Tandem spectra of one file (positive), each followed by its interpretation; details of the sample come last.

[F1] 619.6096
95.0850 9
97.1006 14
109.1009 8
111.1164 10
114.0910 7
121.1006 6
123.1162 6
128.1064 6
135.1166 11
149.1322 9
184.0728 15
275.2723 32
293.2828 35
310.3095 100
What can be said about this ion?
Ion formula C40H79N2O2+; adduct and structure open. Confidence 0.93. RT = 30.3 min

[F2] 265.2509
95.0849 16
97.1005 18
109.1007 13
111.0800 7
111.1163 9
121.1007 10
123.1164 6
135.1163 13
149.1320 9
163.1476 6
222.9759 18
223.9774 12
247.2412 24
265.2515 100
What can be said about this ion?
Fragment formulas: 247.2412 C18H31+, 97.1005 C7H13+, 95.0849 C7H11+. Ion formula C18H33O+; adduct and structure open. Confidence 1.00. RT = 30.4 min

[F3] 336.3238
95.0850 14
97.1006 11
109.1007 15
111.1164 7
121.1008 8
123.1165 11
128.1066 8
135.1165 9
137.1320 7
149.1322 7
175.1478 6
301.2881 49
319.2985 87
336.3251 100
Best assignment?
Ion formula C22H42NO+; adduct and structure open. Confidence 0.99. RT = 32.0 min

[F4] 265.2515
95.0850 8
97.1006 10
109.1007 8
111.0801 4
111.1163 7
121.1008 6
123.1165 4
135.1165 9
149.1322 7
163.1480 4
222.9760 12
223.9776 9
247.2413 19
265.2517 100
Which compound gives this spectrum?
Ion formula C18H33O+; adduct and structure open. Confidence 1.00. RT = 32.8 min

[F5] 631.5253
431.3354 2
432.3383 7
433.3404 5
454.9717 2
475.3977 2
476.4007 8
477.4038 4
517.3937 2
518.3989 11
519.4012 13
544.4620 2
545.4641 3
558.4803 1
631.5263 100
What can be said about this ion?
No annotation. RT = 35.1 min

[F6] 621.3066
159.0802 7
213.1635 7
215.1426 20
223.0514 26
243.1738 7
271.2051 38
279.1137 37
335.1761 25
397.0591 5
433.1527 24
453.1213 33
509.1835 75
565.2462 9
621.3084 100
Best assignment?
Ion C33H51O7P2+, likely [M+H]+ of C33H50O7P2; structure open. Confidence 0.96. RT = 36.9 min.
Chance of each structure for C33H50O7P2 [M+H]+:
CC(C)(C)c1ccc(OP2OCC3(CO2)COP(=O)(Oc2ccc(C(C)(C)C)cc2C(C)(C)C)OC3)c(C(C)(C)C)c1 (30%)
CC(C)(C)c1ccc(OP2(=O)OCC3(CO2)COP(=O)(c2ccc(C(C)(C)C)cc2C(C)(C)C)OC3)c(C(C)(C)C)c1 (in silico) (4%)
none of these (66%)

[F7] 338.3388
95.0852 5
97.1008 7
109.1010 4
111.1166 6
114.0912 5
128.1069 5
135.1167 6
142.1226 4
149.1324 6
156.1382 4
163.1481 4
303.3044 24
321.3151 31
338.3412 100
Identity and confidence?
[M+H]+ of FA 22:1 amide, C22H43NO; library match, given at the level the spectrum supports. Double-bond position and branching are not determined. RT = 37.6 min

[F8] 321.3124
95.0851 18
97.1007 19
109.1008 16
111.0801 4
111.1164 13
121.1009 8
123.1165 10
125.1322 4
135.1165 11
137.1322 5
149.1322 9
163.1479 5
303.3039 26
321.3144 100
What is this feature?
Level 3: related to the [M+H-H2O]+ ion of Lactobacillic acid, CCCCCCC1CC1CCCCCCCCCC(=O)O, with +C3H6 (+42.0470 Da). That gives C22H41O+. RT = 37.8 min

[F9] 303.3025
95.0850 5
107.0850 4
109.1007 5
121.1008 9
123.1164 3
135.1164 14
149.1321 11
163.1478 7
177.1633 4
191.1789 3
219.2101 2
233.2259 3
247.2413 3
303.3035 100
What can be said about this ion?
Fragment formulas: 163.1478 C12H19+, 149.1321 C11H17+, 135.1164 C10H15+, 121.1008 C9H13+, 109.1007 C8H13+, 95.0850 C7H11+. Ion formula C22H39+; adduct and structure open. Confidence 1.00. RT = 38.1 min

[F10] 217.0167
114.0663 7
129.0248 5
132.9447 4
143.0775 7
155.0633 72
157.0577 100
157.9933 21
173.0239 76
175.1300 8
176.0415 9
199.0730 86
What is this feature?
Not annotated. RT = 38.3 min

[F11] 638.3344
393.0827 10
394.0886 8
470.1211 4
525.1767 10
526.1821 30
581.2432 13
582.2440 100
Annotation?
Not annotated. RT = 38.5 min

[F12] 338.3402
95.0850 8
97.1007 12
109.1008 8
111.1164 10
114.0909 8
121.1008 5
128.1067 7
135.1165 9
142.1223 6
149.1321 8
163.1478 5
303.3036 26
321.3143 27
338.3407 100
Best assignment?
Lipid FA 22:1 amide (C22H43NO, [M+H]+), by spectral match. The chain is known only by its carbons and double bonds. RT = 38.7 min

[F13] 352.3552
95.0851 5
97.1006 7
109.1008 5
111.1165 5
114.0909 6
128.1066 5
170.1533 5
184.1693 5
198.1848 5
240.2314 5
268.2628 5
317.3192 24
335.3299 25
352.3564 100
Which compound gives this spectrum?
Ion C23H46NO+, likely [M+H]+ of C23H45NO; structure open. Confidence 0.97. RT = 38.7 min

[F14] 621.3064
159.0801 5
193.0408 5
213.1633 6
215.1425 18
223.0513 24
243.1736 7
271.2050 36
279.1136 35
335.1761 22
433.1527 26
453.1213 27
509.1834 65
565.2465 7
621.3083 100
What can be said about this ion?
Ion C33H51O7P2+, likely [M+H]+ of C33H50O7P2; structure open. Confidence 0.96. RT = 39.1 min.
Chance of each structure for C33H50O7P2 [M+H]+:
CC(C)(C)c1ccc(OP2OCC3(CO2)COP(=O)(Oc2ccc(C(C)(C)C)cc2C(C)(C)C)OC3)c(C(C)(C)C)c1 (30%)
CC(C)(C)c1ccc(OP2(=O)OCC3(CO2)COP(=O)(c2ccc(C(C)(C)C)cc2C(C)(C)C)OC3)c(C(C)(C)C)c1 (in silico) (4%)
none of these (66%)

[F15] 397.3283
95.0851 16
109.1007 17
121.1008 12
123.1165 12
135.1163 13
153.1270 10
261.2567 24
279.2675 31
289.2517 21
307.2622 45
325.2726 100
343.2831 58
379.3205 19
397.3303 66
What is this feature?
Ion formula C24H45O4+; adduct and structure open. Confidence 0.95. RT = 39.3 min.
Chance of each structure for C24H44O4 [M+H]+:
1,6-dioxacyclohexacosane-7,26-dione, O=C1CCCCCCCCCCCCCCCCCCC(=O)OCCCCO1 (11%)
none of these (89%)

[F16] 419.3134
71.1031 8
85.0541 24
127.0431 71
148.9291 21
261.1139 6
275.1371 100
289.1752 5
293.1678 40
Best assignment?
Unassigned. RT = 40.0 min

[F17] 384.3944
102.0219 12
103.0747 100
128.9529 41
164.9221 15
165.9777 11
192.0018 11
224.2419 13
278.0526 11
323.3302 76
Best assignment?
Unknown. RT = 40.6 min

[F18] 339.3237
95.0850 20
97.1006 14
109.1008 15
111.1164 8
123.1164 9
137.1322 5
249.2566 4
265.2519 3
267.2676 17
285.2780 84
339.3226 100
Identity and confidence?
No annotation. RT = 40.8 min

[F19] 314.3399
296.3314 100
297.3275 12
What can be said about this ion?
Ion formula C20H44NO+; adduct and structure open. Confidence 0.99. RT = 41.7 min.
Chance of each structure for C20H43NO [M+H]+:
Paecilaminol, CCC(C)CC(C)CCCCCCCCCCC(O)C(C)N (12%)
none of these (88%)

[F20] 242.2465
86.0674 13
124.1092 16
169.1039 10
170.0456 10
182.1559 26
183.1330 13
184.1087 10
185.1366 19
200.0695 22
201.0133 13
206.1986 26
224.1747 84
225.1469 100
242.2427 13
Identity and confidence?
No annotation. RT = 41.8 min

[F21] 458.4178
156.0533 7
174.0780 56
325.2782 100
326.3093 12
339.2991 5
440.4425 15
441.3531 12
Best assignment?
Not annotated. RT = 42.1 min

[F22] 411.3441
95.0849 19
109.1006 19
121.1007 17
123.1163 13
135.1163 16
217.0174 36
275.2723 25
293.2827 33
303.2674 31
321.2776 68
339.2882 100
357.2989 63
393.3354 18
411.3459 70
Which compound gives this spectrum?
Main product ions: 357.2989 C21H41O4+, 339.2882 C21H39O3+, 321.2776 C21H37O2+, 293.2827 C20H37O+, 275.2723 C20H35+, 95.0849 C7H11+. Ion formula probably C25H47O4+. Confidence 0.74. RT = 43.9 min

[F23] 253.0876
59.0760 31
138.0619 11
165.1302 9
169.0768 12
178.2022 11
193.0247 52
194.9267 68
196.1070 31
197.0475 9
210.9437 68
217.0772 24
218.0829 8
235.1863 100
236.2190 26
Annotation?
Unknown. RT = 44.1 min

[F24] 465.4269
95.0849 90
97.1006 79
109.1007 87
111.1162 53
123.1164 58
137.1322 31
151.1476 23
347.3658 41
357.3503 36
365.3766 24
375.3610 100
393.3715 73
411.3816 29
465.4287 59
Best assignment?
Ion formula probably C30H57O3+. Confidence 0.58. RT = 44.1 min

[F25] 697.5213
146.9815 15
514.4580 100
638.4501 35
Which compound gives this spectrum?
Lipid SM 32:1;O2 (C37H75N2O6P, [M+Na]+); chains and positions are not fixed. Confidence 0.97. RT = 44.5 min

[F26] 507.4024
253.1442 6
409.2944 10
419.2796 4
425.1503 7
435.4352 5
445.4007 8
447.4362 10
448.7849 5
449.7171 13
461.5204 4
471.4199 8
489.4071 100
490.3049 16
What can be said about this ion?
Unknown. RT = 45.2 min

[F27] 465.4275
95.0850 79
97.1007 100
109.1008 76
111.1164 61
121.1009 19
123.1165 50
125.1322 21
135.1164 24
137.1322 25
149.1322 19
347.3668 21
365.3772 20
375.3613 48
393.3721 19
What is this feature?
Ion formula probably C30H57O3+. Confidence 0.58. RT = 45.3 min

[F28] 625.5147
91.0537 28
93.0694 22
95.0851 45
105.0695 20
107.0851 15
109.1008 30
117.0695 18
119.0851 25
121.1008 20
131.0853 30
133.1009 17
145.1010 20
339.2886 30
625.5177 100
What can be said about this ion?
Ion C41H69O4+, likely [M+H-H2O]+ of C41H70O5; structure open. Confidence 0.98. RT = 45.5 min

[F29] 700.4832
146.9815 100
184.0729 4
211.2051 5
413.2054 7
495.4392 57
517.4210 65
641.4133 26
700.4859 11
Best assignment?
Level 3: C36H72NO8P | [M+Na]+ | PC 28:0 or isomer. RT = 45.6 min

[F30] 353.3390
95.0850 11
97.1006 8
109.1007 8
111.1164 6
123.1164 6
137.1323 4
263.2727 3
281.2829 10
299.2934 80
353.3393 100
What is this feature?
Ion formula probably C23H45O2+. Confidence 0.88. RT = 45.6 min

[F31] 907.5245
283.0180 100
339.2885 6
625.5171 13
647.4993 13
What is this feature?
Ion C47H81NaO13P+, likely [M+Na]+ of C47H81O13P; structure open. Class: Glycerophospholipids. Confidence 0.98. RT = 45.7 min

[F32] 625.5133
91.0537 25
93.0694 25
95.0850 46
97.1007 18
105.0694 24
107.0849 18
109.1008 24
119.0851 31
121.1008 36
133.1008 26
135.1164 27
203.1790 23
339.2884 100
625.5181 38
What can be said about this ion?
Assigned ions: 339.2884 C21H39O3+, 121.1008 C9H13+, 119.0851 C9H11+, 95.0850 C7H11+. Ion C41H69O4+, likely [M+H-H2O]+ of C41H70O5; structure open. Confidence 0.98. RT = 46.5 min

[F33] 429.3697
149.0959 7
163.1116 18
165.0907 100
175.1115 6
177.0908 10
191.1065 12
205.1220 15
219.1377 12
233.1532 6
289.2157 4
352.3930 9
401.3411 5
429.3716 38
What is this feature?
Ion formula C29H49O2+; adduct and structure open. Confidence 0.99. RT = 46.7 min

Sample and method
Organism or sample type: Homo sapiens
Acquired on: LTQ Orbitrap Velos
Run details: material: Calu-3 2B4 cells; treatment: MERS-CoV expressing RFP infection; method: lipidomics, positive mode; time: 3 hours
Title: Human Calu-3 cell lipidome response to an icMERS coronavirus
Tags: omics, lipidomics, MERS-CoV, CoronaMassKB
